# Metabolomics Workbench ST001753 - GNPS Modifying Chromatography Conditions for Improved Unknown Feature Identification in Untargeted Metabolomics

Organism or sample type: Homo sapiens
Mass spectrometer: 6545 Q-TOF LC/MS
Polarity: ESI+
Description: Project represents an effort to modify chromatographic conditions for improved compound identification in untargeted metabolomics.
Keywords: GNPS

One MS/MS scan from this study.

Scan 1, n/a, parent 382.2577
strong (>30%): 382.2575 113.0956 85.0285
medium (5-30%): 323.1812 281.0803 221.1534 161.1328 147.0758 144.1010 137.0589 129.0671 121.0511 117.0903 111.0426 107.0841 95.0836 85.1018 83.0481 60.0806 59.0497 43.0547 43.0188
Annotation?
[M+H]+ of CAR 14:3;O, C21H35NO5 (rule-based lipid annotation). The places of the oxygens and of any double bond are not determined.
Peak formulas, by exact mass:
  43.0547 C3H7+
  59.0497 C3H7O+
  60.0806 C3H10N+
  83.0481 C5H7O+
  85.0285 C4H5O2+
  85.1018 C6H13+
  113.0956 C7H13O+
  117.0903 C6H13O2+
  121.0511 C7H7NO+•
  137.0589 C8H9O2+
  144.1010 C7H14NO2+
  161.1328 C12H17+
  221.1534 C14H21O2+
  382.2575 precursor
